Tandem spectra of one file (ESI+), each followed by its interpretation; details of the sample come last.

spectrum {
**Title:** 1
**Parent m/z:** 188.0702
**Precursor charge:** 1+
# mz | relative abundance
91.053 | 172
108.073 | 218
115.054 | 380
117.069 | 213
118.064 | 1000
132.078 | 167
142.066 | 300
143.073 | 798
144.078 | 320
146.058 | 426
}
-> Ion formula C11H10NO2+; adduct and structure open. Estimated probability 0.99. Elutes at 57 s.
Peaks:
91.053 C7H7+ loss of C4H3NO2
115.054 C9H7+ loss of C2H3NO2
117.069 C9H9+ loss of C2HNO2
118.064 C8H8N+ loss of C3H2O2
143.073 C10H9N+•

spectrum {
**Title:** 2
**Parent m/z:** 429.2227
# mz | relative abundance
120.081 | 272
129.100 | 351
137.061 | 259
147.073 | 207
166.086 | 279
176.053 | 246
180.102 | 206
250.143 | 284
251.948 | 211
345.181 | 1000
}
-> Unassigned. Elutes at 64 s.

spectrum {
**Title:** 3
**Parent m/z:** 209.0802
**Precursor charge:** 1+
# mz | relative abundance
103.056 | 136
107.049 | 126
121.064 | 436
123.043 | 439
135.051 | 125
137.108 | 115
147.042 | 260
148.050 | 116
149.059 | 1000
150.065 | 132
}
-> Ion formula C11H13O4+; adduct and structure open. Estimated probability 1.00. Elutes at 153 s.
Peaks:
107.049 C7H7O+ loss of C4H6O3
121.064 C8H9O+ loss of C3H4O3
123.043 C7H7O2+ loss of C4H6O2
149.059 C9H9O2+ loss of C2H4O2

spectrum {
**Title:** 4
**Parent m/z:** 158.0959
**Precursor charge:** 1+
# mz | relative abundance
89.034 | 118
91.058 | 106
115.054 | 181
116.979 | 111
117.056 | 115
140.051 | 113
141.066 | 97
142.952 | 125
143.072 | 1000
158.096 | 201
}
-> Ion formula C11H12N+; adduct and structure open. Possibly formed in the source. Estimated probability 0.99. Elutes at 161 s.
Peaks:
115.054 C9H7+ loss of C2H5N
117.056 C8H7N+•
143.072 C10H9N+•
158.096 precursor

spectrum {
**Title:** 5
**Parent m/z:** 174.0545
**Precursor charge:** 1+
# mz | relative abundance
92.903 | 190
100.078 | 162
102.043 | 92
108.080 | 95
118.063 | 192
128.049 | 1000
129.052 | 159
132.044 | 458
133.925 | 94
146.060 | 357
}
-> Ion C10H8NO2+, likely [M+H]+ of C10H7NO2; structure open. Estimated probability 0.90. Elutes at 174 s.
Chance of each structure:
0.11 1-Nitroso-2-naphthol, O=Nc1c(O)ccc2ccccc12 as [M+H]+
0.09 (2-oxo-2,3-dihydro-1H-indol-3-yl)acetic acid, O=C(O)CC1C(O)=Nc2ccccc21 as [M+H-H2O]+
0.06 2-quinolinecarboxylic acid, O=C(O)c1ccc2ccccc2n1 as [M+H]+
0.74 other
Peaks:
128.049 C9H6N+ loss of CH2O2
132.044 C8H6NO+ loss of C2H2O
146.060 C9H8NO+ loss of CO

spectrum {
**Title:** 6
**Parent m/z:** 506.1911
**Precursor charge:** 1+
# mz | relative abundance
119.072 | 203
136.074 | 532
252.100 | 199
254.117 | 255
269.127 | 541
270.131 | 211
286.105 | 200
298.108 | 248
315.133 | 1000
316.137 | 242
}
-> Ion C27H28N3O7+, likely [M+H]+ of C27H27N3O7; structure open. Class: Carboxylic acids and derivatives. Estimated probability 0.94. Elutes at 188 s.
Chance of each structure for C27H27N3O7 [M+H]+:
0.14 NC1Cc2ccc(O)c(c2)Oc2ccc(cc2)CC(C(=O)O)NC(=O)C(Cc2ccc(O)cc2)NC1=O (in silico)
0.03 NC1Cc2ccc(cc2)Oc2cc(ccc2O)CC(C(=O)O)N=C(O)C(Cc2ccc(O)cc2)N=C1O (in silico)
0.83 other
Peaks:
119.072 C8H9N+•
252.100 C16H14NO2+
254.117 C16H16NO2+
269.127 C16H17N2O2+
286.105 C13H18O7+•
298.108 C20H14N2O+•
315.133 C17H19N2O4+ loss of C10H9NO3

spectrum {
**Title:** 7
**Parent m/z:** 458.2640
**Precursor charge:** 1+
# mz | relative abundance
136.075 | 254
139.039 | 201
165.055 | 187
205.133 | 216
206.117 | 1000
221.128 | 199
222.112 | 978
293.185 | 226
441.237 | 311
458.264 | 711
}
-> Ion formula C25H36N3O5+; adduct and structure open. Class: Phenols. Estimated probability 0.96. Elutes at 201 s.
Peaks:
136.075 C8H10NO+
139.039 C7H7O3+
165.055 C9H9O3+
205.133 C12H17N2O+
206.117 C12H16NO2+
221.128 C12H17N2O2+
222.112 C12H16NO3+
293.185 C16H25N2O3+ loss of C9H11NO2
441.237 C25H33N2O5+ loss of NH3
458.264 precursor

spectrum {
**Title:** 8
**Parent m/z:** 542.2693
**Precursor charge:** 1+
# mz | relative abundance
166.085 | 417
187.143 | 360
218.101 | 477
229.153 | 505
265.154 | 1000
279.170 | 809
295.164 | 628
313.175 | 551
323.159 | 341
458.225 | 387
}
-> Ion C25H40N3O10+, likely [M+H]+ of C25H39N3O10; structure open. Class: Carboxylic acids and derivatives. Estimated probability 0.93. Elutes at 216 s.
Chance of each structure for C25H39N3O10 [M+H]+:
0.18 CC(C)CC(NC(=O)C(NCC(=O)C(O)C(O)C(O)CO)C(C)O)C(=O)NC(Cc1ccccc1)C(=O)O (in silico)
0.03 CCC(C)C(NC(=O)C(NCC(=O)C(O)C(O)C(O)CO)C(C)O)C(=O)NC(Cc1ccccc1)C(=O)O (in silico)
0.79 other
Peaks:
166.085 C9H12NO2+
187.143 C9H19N2O2+
218.101 C9H16NO5+
229.153 C11H21N2O3+
265.154 C14H21N2O3+
279.170 C15H23N2O3+
295.164 C15H23N2O4+
313.175 C15H25N2O5+
323.159 C16H23N2O5+
458.225 C21H34N2O9+•

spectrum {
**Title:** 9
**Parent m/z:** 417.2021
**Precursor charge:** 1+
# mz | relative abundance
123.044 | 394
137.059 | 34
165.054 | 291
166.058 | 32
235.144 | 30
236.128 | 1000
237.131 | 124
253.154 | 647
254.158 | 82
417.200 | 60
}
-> Ion C22H29N2O6+, likely [M+H]+ of C22H28N2O6; structure open. Estimated probability 0.97. Elutes at 216 s.
Chance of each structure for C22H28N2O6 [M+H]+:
0.21 O=C(CCc1ccc(O)c(O)c1)NCCCCNC(=O)CCc1ccc(O)c(O)c1 (in silico)
0.04 O=C(CCc1ccc(O)cc1O)NCCCCNC(=O)CCc1ccc(O)cc1O
0.75 other
Peaks:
123.044 C7H7O2+
165.054 C9H9O3+
236.128 C13H18NO3+ loss of C9H11NO3
253.154 C13H21N2O3+ loss of C9H8O3
417.200 precursor

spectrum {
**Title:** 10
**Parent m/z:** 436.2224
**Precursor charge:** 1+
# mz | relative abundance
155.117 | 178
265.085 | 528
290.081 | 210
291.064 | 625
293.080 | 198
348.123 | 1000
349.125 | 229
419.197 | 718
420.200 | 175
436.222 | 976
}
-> Ion C25H30N3O4+, likely [M+H]+ of C25H29N3O4; structure open. Estimated probability 0.97. Elutes at 218 s.
Chance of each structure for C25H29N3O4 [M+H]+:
0.28 Cadabicine, O=C1C=Cc2ccc(O)c(c2)Oc2ccc(cc2)C=CC(=O)NCCCNCCCCN1
0.08 O=C1C=Cc2ccc(cc2)Oc2cc(ccc2O)C=CC(=O)NCCCNCCCCN1 (in silico)
0.64 other
Peaks:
155.117 C8H15N2O+
265.085 C17H13O3+ loss of C8H17N3O
290.081 C18H12NO3+ loss of C7H18N2O
291.064 C18H11O4+ loss of C7H19N3
293.080 C18H13O4+ loss of C7H17N3
348.123 C21H18NO4+ loss of C4H12N2
419.197 C25H27N2O4+ loss of NH3
436.222 precursor

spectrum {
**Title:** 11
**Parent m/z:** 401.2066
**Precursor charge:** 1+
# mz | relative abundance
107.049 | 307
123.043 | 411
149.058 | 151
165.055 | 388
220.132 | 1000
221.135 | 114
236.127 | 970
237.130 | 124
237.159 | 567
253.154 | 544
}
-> Ion C22H29N2O5+, likely [M+H]+ of C22H28N2O5; structure open. Class: Phenols. Estimated probability 0.97. Elutes at 237 s.
Chance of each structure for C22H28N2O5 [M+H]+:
0.22 O=C(CCc1ccc(O)cc1)NCCCCNC(=O)CCc1ccc(O)c(O)c1 (in silico)
0.78 other
Peaks:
107.049 C7H7O+
123.043 C7H7O2+
165.055 C9H9O3+
220.132 C13H18NO2+ loss of C9H11NO3
236.127 C13H18NO3+ loss of C9H11NO2
237.159 C13H21N2O2+ loss of C9H8O3
253.154 C13H21N2O3+ loss of C9H8O2

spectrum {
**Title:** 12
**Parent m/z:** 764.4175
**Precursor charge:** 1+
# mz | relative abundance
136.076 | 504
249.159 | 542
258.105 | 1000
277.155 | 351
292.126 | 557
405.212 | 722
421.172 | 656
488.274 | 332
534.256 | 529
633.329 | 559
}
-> Ion C36H58N7O11+, likely [M+H]+ of C36H57N7O11; structure open. Class: Carboxylic acids and derivatives. Estimated probability 0.92. Elutes at 240 s.
Peaks:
136.076 C8H10NO+
249.159 C14H21N2O2+
277.155 C18H19N3+•
488.274 C26H38N3O6+
633.329 C35H45N4O7+ loss of CH13N3O4

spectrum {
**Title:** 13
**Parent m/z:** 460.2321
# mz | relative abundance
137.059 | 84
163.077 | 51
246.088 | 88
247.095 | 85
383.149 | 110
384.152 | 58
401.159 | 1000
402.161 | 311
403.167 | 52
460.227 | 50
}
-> No annotation. Elutes at 244 s.

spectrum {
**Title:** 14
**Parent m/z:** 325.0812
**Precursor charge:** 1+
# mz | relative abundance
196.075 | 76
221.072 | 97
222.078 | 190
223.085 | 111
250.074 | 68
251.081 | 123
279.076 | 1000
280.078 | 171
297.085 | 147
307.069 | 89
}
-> Ion C17H13N2O5+, likely [M+H]+ of C17H12N2O5; structure open. Estimated probability 0.93. Elutes at 246 s.
Chance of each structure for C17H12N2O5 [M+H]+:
0.12 O=C(O)c1cc2c([nH]c3ccc(O)cc32)c(-c2ccc(CO)o2)n1 (in silico)
0.88 other
Peaks:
196.075 C13H10NO+ loss of C4H3NO4
222.078 C14H10N2O+•
223.085 C14H11N2O+ loss of C3H2O4
251.081 C15H11N2O2+ loss of C2H2O3
279.076 C16H11N2O3+ loss of CH2O2
297.085 C16H13N2O4+ loss of CO

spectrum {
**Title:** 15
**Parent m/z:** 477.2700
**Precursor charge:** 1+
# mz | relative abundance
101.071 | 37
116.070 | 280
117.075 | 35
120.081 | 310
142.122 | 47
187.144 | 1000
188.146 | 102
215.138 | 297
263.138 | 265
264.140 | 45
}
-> Ion C24H37N4O6+, likely [M+H]+ of C24H36N4O6; structure open. Class: Polypeptides. Estimated probability 0.98. Elutes at 247 s.
Chance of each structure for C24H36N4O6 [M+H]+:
0.13 CCC(C)C(NC(=O)C(N)C(C)O)C(=O)NC(Cc1ccccc1)C(=O)N1CCCC1C(=O)O (in silico)
0.08 CC(C)CC(NC(=O)C(N)C(C)O)C(=O)NC(Cc1ccccc1)C(=O)N1CCCC1C(=O)O (in silico)
0.79 other
Peaks:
116.070 C5H10NO2+
120.081 C8H10N+
142.122 C8H16NO+
187.144 C9H19N2O2+
215.138 C10H19N2O3+
263.138 C14H19N2O3+

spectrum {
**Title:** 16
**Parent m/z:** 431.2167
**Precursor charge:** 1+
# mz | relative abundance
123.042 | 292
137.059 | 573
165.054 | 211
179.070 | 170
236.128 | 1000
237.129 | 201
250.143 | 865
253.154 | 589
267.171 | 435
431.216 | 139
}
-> Ion C23H31N2O6+, likely [M+H]+ of C23H30N2O6; structure open. Class: Phenols. Estimated probability 0.96. Elutes at 247 s.
Chance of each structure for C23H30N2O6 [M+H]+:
0.19 COc1cc(CCC(=O)NCCCCNC(=O)CCc2ccc(O)c(O)c2)ccc1O (in silico)
0.04 COc1ccc(CCC(=O)NCCCCNC(=O)CCc2ccc(O)c(O)c2)cc1O (in silico)
0.77 other
Peaks:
137.059 C8H9O2+
165.054 C9H9O3+
179.070 C10H11O3+
236.128 C13H18NO3+ loss of C10H13NO3
250.143 C14H20NO3+ loss of C9H11NO3
253.154 C13H21N2O3+ loss of C10H10O3
267.171 C14H23N2O3+ loss of C9H8O3
431.216 precursor

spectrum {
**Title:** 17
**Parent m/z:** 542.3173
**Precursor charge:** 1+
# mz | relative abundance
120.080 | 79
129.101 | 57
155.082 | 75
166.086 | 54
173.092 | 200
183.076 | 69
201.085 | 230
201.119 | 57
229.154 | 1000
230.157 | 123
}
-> Ion C25H44N5O8+, likely [M+H]+ of C25H43N5O8; structure open. Class: Polypeptides. Estimated probability 0.93. Elutes at 247 s.
Peaks:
120.080 C8H10N+
155.082 C7H11N2O2+
166.086 C9H12NO2+
173.092 C7H13N2O3+
183.076 C8H11N2O3+
201.085 C6H11N5O3+•
229.154 C11H21N2O3+

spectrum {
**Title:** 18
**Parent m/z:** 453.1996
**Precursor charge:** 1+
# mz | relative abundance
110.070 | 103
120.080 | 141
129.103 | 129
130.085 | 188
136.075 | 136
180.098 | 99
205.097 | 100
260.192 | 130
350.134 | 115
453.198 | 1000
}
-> Ion C23H30N2NaO6+, likely [M+Na]+ of C23H30N2O6; structure open. Class: Phenols. This ion alone may not settle the call. Estimated probability 0.93. Elutes at 247 s.
Peaks:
120.080 C8H10N+
130.085 C6H12NO2+
136.075 C8H10NO+
180.098 C8H15NNaO2+
350.134 C19H21NNaO4+ loss of C4H9NO2
453.198 precursor

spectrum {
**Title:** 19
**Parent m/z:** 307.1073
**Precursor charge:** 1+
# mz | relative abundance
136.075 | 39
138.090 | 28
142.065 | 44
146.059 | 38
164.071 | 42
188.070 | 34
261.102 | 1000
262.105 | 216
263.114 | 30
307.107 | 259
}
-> Ion C18H15N2O3+, likely [M+H]+ of C18H14N2O3; structure open. Estimated probability 0.92. Elutes at 250 s.
Peaks:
142.065 C10H8N+ loss of C8H7NO3
164.071 C9H10NO2+ loss of C9H5NO
261.102 C17H13N2O+ loss of CH2O2
307.107 precursor

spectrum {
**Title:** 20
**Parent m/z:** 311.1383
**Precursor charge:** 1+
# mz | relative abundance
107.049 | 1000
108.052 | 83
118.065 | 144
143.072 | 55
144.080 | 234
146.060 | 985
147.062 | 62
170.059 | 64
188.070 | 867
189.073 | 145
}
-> Ion C18H19N2O3+, likely [M+H]+ of C18H18N2O3; structure open. Estimated probability 0.99. Elutes at 258 s.
Chance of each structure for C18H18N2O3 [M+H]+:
0.30 O=C(O)C(Cc1c[nH]c2ccccc12)NCc1ccc(O)cc1
0.70 other
Peaks:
107.049 C7H7O+
118.065 C8H8N+ loss of C10H11NO3
144.080 C10H10N+ loss of C8H9NO3
146.060 C9H8NO+ loss of C9H11NO2
170.059 C11H8NO+ loss of C7H11NO2
188.070 C11H10NO2+ loss of C7H9NO

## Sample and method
The study covers: Homo sapiens, Rattus norvegicus
Mass spectrometer: maXis
Preparation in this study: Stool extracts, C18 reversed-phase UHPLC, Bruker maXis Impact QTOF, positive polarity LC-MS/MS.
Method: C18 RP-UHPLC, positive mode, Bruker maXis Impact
Material: stool
Project: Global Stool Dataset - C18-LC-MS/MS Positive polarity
